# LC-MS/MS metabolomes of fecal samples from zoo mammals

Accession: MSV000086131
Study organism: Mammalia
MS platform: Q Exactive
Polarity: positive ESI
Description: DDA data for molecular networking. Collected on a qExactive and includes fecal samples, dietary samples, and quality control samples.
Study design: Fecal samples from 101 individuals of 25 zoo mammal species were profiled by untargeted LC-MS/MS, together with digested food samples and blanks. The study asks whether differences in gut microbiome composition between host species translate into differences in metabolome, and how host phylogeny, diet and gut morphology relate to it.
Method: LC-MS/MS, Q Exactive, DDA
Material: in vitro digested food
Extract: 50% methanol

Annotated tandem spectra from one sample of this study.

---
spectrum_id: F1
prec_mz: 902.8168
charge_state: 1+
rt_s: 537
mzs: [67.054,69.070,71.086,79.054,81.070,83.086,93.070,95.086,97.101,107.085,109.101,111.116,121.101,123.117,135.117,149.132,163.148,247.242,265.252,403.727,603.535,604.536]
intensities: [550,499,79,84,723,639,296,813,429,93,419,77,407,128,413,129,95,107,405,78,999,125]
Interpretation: Level 3: TG 54:3 | C57H104O6 | [M+NH4]+. Only the total of carbons and double bonds is known.
Annotated peaks: 67.054 C5H7+; 69.070 C5H9+; 71.086 C5H11+; 79.054 C6H7+; 81.070 C6H9+; 83.086 C6H11+; 93.070 C7H9+; 95.086 C7H11+; 97.101 C7H13+; 107.085 C8H11+; 109.101 C8H13+; 111.116 C8H15+; 121.101 C9H13+; 123.117 C9H15+; 135.117 C10H15+; 149.132 C11H17+; 163.148 C12H19+; 247.242 C18H31+; 265.252 C18H33O+; 603.535 C39H71O4+

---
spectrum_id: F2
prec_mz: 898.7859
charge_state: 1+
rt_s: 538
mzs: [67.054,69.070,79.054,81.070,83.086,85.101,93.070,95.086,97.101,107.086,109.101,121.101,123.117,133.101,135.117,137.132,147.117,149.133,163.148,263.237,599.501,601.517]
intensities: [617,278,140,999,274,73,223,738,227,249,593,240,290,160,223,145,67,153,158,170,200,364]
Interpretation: triacylglycerol; TG 54:5; C57H100O6; [M+NH4]+.
Annotated peaks: 67.054 C5H7+; 69.070 C5H9+; 79.054 C6H7+; 81.070 C6H9+; 83.086 C6H11+; 85.101 C6H13+; 93.070 C7H9+; 95.086 C7H11+; 97.101 C7H13+; 107.086 C8H11+; 109.101 C8H13+; 121.101 C9H13+; 123.117 C9H15+; 133.101 C10H13+; 135.117 C10H15+; 137.132 C10H17+; 147.117 C11H15+; 149.133 C11H17+; 163.148 C12H19+; 263.237 C18H31O+

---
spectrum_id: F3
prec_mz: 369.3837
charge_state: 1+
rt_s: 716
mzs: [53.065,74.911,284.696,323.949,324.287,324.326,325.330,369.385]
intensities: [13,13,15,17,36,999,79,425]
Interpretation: Ion C23H49N2O+, likely [M+H]+ of C23H48N2O; structure open.
Ranked candidates for C23H48N2O [M+H]+: Stearamidopropyl dimethylamine, CCCCCCCCCCCCCCCCCC(=O)NCCCN(C)C 46%; N-[3-(dimethylamino)propyl]-16-methylheptadecanamide, CC(C)CCCCCCCCCCCCCCC(=O)NCCCN(C)C 17%; N-[1-(dimethylamino)propan-2-yl]octadecanamide, CCCCCCCCCCCCCCCCCC(=O)NC(C)CN(C)C 8%; N-[3-(ethylamino)propyl]octadecanamide, CCCCCCCCCCCCCCCCCC(=O)NCCCNCC 3%; none of these 26%
Annotated peaks: 324.326 C21H42NO+ (C2H7N lost); 369.385 C23H49N2O+ (precursor)

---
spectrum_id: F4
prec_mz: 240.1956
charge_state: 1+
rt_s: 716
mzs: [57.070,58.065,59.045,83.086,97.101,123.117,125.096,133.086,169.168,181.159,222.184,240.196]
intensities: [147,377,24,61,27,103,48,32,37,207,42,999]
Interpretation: Ion formula C14H26NO2+; adduct and structure open.
Annotated peaks: 57.070 C4H9+; 58.065 C3H8N+; 83.086 C6H11+; 97.101 C7H13+; 123.117 C9H15+; 125.096 C8H13O+; 181.159 C12H21O+ (C2H5NO lost); 222.184 C14H24NO+ (H2O lost); 240.196 C14H26NO2+ (precursor)

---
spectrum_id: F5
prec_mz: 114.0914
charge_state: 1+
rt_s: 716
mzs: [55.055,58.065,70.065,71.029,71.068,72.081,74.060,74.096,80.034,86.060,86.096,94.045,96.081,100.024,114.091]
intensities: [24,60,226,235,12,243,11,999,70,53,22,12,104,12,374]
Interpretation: Ion formula C6H12NO+; adduct and structure open.
Annotated peaks: 58.065 C3H8N+ (C3H4O lost); 70.065 C4H8N+ (C2H4O lost); 72.081 C4H10N+ (C2H2O lost); 86.060 C4H8NO+ (C2H4 lost); 96.081 C6H10N+ (H2O lost); 114.091 C6H12NO+ (precursor)

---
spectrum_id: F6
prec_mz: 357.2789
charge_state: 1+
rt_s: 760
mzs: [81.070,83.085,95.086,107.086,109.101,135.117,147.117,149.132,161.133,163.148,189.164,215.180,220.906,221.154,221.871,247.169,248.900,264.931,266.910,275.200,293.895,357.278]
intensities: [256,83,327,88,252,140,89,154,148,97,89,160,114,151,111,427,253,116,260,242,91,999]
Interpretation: Ion formula C24H37O2+; adduct and structure open. Likely class: Steroids and steroid derivatives.
Annotated peaks: 81.070 C6H9+; 83.085 C6H11+; 95.086 C7H11+; 107.086 C8H11+; 109.101 C8H13+; 135.117 C10H15+; 147.117 C11H15+; 149.132 C11H17+; 161.133 C12H17+; 163.148 C12H19+; 189.164 C14H21+; 215.180 C16H23+; 221.154 C14H21O2+; 247.169 C16H23O2+; 275.200 C18H27O2+ (C6H10 lost); 357.278 C24H37O2+ (precursor)
